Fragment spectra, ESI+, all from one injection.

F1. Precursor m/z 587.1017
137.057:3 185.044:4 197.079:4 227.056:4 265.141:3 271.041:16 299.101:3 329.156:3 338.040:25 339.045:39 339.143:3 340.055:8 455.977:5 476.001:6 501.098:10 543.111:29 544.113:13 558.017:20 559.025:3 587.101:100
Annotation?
Unknown. RT = 254 s

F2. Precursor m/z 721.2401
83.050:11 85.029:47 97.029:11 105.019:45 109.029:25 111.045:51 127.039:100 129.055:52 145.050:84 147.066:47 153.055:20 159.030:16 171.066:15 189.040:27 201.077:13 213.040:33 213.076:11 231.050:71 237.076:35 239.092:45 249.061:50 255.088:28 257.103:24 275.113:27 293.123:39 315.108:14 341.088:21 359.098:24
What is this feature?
Ion C27H45O22+, likely [M+H]+ of C27H44O22; structure open. Class: Organooxygen compounds. RT = 302 s

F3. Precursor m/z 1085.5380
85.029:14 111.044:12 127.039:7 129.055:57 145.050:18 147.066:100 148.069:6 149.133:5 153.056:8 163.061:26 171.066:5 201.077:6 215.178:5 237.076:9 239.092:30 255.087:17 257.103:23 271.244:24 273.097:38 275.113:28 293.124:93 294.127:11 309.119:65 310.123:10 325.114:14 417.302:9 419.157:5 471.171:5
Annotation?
Capsianoside ii, C50H84O25, [M+H]+, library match (level 2). SMILES C=CC(C)(CCC=C(C)CCC=C(C)CCC=C(C)COC1OC(C)C(O)C(OC2OC(COC3OC(C)C(O)C(O)C3O)C(O)C(O)C2O)C1O)OC1OC(CO)C(O)C(O)C1OC1OC(CO)C(O)C(O)C1O A positional isomer or stereoisomer could give the same spectrum. (Lipids and lipid-like molecules / Prenol lipids). RT = 299 s

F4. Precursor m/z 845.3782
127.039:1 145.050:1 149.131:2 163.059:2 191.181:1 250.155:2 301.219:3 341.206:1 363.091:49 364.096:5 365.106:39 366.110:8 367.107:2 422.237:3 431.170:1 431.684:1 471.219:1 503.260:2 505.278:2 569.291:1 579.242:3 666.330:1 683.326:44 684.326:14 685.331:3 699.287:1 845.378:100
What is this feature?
Ion C38H62NaO19+, likely [M+Na]+ of C38H62O19; structure open. Class: Prenol lipids. RT = 277 s

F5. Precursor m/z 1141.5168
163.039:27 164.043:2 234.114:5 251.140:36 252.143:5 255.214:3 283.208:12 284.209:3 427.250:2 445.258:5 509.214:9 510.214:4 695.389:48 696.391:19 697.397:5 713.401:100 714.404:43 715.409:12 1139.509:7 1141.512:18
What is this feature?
Not annotated. RT = 271 s

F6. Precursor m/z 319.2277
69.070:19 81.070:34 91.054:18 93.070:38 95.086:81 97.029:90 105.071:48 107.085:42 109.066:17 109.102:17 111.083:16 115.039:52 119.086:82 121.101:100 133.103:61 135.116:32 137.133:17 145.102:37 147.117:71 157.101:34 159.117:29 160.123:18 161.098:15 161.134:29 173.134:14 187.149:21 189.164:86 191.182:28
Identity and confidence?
Composition C20H31O3+; not identified further. RT = 296 s

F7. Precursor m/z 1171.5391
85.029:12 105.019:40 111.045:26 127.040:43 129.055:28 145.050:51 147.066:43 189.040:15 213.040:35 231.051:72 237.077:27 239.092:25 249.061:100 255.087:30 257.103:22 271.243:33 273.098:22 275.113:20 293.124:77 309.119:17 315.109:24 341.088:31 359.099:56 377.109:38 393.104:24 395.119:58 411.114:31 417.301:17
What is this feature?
Composition C53H87O28+; not identified further. Class: Prenol lipids. RT = 302 s

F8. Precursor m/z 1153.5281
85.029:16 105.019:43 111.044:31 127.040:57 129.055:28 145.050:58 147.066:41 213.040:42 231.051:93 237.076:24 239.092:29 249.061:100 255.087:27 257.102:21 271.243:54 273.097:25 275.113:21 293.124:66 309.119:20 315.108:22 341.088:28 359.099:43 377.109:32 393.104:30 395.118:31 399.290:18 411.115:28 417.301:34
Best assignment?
Composition C51H86NaO27+; not identified further. Another ion of the same compound would help confirm this. RT = 303 s

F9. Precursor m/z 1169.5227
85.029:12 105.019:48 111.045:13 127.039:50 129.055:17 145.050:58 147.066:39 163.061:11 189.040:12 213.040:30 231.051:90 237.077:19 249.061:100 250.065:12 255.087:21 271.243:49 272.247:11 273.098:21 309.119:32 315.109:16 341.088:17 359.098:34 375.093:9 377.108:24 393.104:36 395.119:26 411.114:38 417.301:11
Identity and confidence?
Composition C51H86NaO28+; not identified further. Another ion of the same compound would help confirm this. RT = 291 s

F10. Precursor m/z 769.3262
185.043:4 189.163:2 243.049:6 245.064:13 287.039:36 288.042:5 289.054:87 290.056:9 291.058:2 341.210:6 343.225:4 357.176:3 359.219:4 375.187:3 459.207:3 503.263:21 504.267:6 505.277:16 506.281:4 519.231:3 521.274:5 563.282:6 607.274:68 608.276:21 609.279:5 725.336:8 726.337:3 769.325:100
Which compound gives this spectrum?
Ion C35H54NaO17+, likely [M+Na]+ of C35H54O17; structure open. RT = 295 s

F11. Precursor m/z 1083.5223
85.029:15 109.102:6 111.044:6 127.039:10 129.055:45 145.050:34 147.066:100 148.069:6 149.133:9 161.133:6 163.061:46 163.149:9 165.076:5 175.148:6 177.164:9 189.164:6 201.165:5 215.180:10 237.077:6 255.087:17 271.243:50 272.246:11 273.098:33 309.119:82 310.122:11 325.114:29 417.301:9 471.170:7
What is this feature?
Level 3: related to the [M+H-H2O]+ ion of Capsianoside ii, C=CC(C)(CCC=C(C)CCC=C(C)CCC=C(C)COC1OC(C)C(O)C(OC2OC(COC3OC(C)C(O)C(O)C3O)C(O)C(O)C2O)C1O)OC1OC(CO)C(O)C(O)C1OC1OC(CO)C(O)C(O)C1O, with +O (+15.9949 Da). That gives C50H83O25+. The scaffold is a hypothesis. RT = 287 s

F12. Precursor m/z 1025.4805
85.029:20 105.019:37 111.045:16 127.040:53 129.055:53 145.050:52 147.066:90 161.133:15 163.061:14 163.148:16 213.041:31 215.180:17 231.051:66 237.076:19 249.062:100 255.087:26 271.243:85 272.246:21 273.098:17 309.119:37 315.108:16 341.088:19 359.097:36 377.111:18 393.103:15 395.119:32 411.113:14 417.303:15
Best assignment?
Composition C47H77O24+; not identified further. Class: Prenol lipids. RT = 292 s

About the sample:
Species named by the depositors: Homo sapiens
Acquired on: maXis
Study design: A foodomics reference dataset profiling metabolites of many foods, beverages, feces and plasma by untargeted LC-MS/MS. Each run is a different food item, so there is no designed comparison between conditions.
Run details: extract: ethanol; method: C18 RP-UHPLC, positive polarity, Bruker maXis Impact; material: green.pepper
Data set: CIAO C18-LC-MS/MS Positive Polarity
Keywords: fecal, plasma, food
